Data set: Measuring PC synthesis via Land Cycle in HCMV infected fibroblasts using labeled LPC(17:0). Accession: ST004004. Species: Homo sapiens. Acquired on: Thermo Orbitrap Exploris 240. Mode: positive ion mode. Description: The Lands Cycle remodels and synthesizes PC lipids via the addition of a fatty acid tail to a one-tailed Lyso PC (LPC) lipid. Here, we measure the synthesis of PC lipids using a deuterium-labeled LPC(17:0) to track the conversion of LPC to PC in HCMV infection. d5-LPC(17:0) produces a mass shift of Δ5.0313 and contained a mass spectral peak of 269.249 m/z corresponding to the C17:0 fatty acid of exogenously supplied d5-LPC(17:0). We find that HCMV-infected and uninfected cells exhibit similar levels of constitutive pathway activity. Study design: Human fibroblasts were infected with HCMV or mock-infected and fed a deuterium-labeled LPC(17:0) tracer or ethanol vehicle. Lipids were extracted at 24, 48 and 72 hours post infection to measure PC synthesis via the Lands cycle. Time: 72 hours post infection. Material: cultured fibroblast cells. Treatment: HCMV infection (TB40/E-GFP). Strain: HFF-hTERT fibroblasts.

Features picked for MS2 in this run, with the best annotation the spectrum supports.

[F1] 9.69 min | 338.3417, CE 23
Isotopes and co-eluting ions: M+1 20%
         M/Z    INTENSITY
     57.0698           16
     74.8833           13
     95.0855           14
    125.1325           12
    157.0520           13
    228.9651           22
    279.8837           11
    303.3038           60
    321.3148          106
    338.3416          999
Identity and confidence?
Ion formula C22H44NO+; adduct and structure open. Confidence 1.00.
Peak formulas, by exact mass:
57.0698 = C4H9+
95.0855 = C7H11+
125.1325 = C9H17+
303.3038 = C22H39+ loss of H2O + NH3
321.3148 = C22H41O+ loss of NH3
338.3416 = precursor

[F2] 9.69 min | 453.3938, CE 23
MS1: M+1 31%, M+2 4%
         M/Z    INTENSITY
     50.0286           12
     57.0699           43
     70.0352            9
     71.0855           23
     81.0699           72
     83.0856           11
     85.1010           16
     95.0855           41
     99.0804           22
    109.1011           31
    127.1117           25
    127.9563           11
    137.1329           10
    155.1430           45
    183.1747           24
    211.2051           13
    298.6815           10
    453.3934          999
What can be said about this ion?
Ion formula C28H53O4+; adduct and structure open. Confidence 0.94.
Peak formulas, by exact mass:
57.0699 = C4H9+
71.0855 = C5H11+
81.0699 = C6H9+
83.0856 = C6H11+
85.1010 = C6H13+
95.0855 = C7H11+
99.0804 = C6H11O+
109.1011 = C8H13+
127.1117 = C8H15O+
137.1329 = C10H17+
155.1430 = C10H19O+
183.1747 = C12H23O+
211.2051 = C14H27O+
453.3934 = precursor

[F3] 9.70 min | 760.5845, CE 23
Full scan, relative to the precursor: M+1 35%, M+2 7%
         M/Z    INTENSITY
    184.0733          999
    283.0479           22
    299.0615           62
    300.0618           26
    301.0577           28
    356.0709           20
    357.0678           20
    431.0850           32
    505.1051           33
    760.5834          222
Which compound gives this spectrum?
PC 34:1, C42H82NO8P, [M+H]+; phosphatidylcholine by its class-specific fragments.
Peak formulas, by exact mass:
184.0733 = C5H15NO4P+
760.5834 = precursor

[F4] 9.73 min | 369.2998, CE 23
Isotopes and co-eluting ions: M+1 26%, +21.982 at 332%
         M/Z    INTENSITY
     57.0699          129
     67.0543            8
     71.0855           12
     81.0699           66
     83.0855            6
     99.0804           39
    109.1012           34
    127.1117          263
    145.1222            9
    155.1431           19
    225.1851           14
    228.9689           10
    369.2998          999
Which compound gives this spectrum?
Ion formula C22H41O4+; adduct and structure open. Possibly formed in the source. Confidence 1.00.
Peak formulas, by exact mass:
57.0699 = C4H9+
71.0855 = C5H11+
81.0699 = C6H9+
99.0804 = C6H11O+
109.1012 = C8H13+
127.1117 = C8H15O+
155.1431 = C10H19O+
225.1851 = C14H25O2+ loss of C8H16O2
369.2998 = precursor

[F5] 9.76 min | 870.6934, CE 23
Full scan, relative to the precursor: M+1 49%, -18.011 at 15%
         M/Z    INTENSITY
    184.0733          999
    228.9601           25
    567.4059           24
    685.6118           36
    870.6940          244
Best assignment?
[M+H]+ of PC 42:2, C50H96NO8P (rule-based lipid annotation).
Peak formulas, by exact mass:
184.0733 = C5H15NO4P+
870.6940 = precursor

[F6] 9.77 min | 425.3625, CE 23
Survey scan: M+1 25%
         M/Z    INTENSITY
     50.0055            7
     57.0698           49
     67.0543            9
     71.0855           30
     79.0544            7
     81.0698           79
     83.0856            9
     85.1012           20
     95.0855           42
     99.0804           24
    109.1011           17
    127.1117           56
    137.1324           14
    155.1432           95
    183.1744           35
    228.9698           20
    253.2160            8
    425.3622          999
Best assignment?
Ion formula C26H49O4+; adduct and structure open. Possibly formed in the source. Confidence 1.00.
Peak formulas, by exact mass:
57.0698 = C4H9+
67.0543 = C5H7+
71.0855 = C5H11+
79.0544 = C6H7+
81.0698 = C6H9+
83.0856 = C6H11+
85.1012 = C6H13+
95.0855 = C7H11+
99.0804 = C6H11O+
109.1011 = C8H13+
127.1117 = C8H15O+
137.1324 = C10H17+
155.1432 = C10H19O+
183.1744 = C12H23O+
253.2160 = C16H29O2+ loss of C10H20O2
425.3622 = precursor

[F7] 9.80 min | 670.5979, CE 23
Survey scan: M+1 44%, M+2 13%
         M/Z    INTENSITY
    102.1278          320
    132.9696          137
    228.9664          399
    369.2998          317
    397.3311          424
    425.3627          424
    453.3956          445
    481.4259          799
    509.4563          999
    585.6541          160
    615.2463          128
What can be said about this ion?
Ion formula C40H80NO6+; adduct and structure open. Confidence 0.99.
Peak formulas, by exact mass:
369.2998 = C22H41O4+
397.3311 = C24H45O4+
425.3627 = C26H49O4+
481.4259 = C30H57O4+ loss of C10H23NO2
509.4563 = C32H61O4+ loss of C8H19NO2

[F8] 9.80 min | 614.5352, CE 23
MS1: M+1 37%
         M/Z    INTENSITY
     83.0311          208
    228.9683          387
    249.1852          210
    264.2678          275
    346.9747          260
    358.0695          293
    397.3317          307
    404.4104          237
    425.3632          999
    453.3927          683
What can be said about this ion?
Ion formula C36H72NO6+; adduct and structure open. Confidence 1.00.
Peak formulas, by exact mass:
249.1852 = C16H25O2+
264.2678 = C18H34N+
397.3317 = C24H45O4+
425.3632 = C26H49O4+ loss of C10H23NO2
453.3927 = C28H53O4+ loss of C8H19NO2

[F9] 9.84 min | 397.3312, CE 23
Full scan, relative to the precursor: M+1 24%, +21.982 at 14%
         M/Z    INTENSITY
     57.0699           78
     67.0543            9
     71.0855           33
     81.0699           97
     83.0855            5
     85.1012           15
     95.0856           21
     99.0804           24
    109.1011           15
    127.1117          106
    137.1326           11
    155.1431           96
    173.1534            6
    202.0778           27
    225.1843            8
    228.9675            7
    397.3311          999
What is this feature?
Ion formula C24H45O4+; adduct and structure open. Confidence 0.99.
Peak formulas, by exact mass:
57.0699 = C4H9+
67.0543 = C5H7+
71.0855 = C5H11+
81.0699 = C6H9+
83.0855 = C6H11+
85.1012 = C6H13+
95.0856 = C7H11+
99.0804 = C6H11O+
109.1011 = C8H13+
127.1117 = C8H15O+
137.1326 = C10H17+
155.1431 = C10H19O+
173.1534 = C10H21O2+
225.1843 = C14H25O2+ loss of C10H20O2
397.3311 = precursor

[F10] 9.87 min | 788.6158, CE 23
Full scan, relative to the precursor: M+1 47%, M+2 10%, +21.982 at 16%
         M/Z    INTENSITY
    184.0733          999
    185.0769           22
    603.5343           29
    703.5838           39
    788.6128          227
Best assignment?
[M+H]+ of PC 36:1, C44H86NO8P (rule-based lipid annotation).
Peak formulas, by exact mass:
184.0733 = C5H15NO4P+
788.6128 = precursor

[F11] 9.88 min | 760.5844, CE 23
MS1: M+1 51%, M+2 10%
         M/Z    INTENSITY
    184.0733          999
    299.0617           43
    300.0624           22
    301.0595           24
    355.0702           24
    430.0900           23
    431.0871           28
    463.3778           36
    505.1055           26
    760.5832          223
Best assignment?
PC 34:1, C42H82NO8P, [M+H]+; phosphatidylcholine by its class-specific fragments.
Peak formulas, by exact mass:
184.0733 = C5H15NO4P+
760.5832 = precursor

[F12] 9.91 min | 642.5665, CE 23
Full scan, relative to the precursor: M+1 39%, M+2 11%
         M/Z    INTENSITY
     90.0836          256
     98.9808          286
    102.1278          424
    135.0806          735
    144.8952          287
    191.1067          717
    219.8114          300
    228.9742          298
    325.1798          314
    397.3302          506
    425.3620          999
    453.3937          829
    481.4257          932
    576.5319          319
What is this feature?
Ion formula C38H76NO6+; adduct and structure open. Confidence 1.00.
Peak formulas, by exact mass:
135.0806 = C9H11O+
191.1067 = C12H15O2+
397.3302 = C24H45O4+
425.3620 = C26H49O4+
453.3937 = C28H53O4+ loss of C10H23NO2
481.4257 = C30H57O4+ loss of C8H19NO2

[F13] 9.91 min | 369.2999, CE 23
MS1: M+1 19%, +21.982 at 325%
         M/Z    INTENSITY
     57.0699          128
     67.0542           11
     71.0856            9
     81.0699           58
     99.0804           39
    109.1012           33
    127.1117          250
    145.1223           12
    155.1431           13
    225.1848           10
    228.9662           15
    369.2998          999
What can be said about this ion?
Ion formula C22H41O4+; adduct and structure open. Likely class: Fatty Acyls. Confidence 1.00.
Peak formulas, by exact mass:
57.0699 = C4H9+
67.0542 = C5H7+
81.0699 = C6H9+
99.0804 = C6H11O+
109.1012 = C8H13+
127.1117 = C8H15O+
145.1223 = C8H17O2+
155.1431 = C10H19O+
225.1848 = C14H25O2+ loss of C8H16O2
369.2998 = precursor

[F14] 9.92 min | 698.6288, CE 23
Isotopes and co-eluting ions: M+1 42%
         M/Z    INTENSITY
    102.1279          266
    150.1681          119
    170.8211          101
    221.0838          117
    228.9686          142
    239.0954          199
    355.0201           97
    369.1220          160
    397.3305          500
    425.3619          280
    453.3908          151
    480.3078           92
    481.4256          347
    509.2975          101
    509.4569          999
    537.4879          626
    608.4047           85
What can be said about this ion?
Ion formula C42H84NO6+; adduct and structure open. Confidence 0.99.
Peak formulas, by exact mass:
397.3305 = C24H45O4+
425.3619 = C26H49O4+
481.4256 = C30H57O4+
509.4569 = C32H61O4+ loss of C10H23NO2
537.4879 = C34H65O4+ loss of C8H19NO2

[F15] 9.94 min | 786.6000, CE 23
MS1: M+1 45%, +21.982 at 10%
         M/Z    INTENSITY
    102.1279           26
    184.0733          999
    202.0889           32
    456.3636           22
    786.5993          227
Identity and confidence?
Lipid: PC 36:2 (C44H84NO8P, [M+H]+).
Peak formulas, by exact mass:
184.0733 = C5H15NO4P+
786.5993 = precursor

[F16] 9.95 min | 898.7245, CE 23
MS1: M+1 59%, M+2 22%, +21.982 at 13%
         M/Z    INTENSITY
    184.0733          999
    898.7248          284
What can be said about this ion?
C52H101NO8P+; most likely C52H100NO8P as [M+H]+. No structure assigned. Likely class: Glycerophospholipids. Confidence 0.97.
Peak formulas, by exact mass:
184.0733 = C5H15NO4P+
898.7248 = precursor

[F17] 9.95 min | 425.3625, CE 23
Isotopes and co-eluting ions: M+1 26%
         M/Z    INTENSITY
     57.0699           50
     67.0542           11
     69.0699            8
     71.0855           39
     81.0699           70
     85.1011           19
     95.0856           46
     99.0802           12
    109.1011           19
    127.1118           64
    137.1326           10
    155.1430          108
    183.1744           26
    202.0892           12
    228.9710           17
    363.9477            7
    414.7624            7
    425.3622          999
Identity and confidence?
Ion formula C26H49O4+; adduct and structure open. Confidence 1.00.
Peak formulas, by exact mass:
57.0699 = C4H9+
67.0542 = C5H7+
69.0699 = C5H9+
71.0855 = C5H11+
81.0699 = C6H9+
85.1011 = C6H13+
95.0856 = C7H11+
99.0802 = C6H11O+
109.1011 = C8H13+
127.1118 = C8H15O+
137.1326 = C10H17+
155.1430 = C10H19O+
183.1744 = C12H23O+
425.3622 = precursor

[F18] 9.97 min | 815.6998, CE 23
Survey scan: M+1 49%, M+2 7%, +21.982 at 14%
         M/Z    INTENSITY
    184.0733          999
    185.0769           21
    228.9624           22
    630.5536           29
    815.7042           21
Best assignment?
[M+H]+ of SM 42:1;O2, C47H95N2O6P (rule-based lipid annotation).
Peak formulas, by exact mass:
184.0733 = C5H15NO4P+
815.7042 = precursor

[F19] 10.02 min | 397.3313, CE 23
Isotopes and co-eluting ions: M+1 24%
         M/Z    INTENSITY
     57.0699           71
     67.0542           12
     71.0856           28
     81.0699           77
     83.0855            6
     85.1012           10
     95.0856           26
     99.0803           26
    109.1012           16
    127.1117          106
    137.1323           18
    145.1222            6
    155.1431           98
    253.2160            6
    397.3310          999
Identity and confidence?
Ion formula C24H45O4+; adduct and structure open. Confidence 0.99.
Peak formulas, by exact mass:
57.0699 = C4H9+
67.0542 = C5H7+
71.0856 = C5H11+
81.0699 = C6H9+
83.0855 = C6H11+
85.1012 = C6H13+
95.0856 = C7H11+
99.0803 = C6H11O+
109.1012 = C8H13+
127.1117 = C8H15O+
137.1323 = C10H17+
145.1222 = C8H17O2+
155.1431 = C10H19O+
253.2160 = C16H29O2+ loss of C8H16O2
397.3310 = precursor

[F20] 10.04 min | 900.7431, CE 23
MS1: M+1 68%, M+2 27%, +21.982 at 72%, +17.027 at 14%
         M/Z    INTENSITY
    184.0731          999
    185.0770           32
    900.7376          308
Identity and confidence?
PC 44:1, C52H102NO8P, [M+H]+; phosphatidylcholine by its class-specific fragments.
Peak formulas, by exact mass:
184.0731 = C5H15NO4P+
900.7376 = precursor
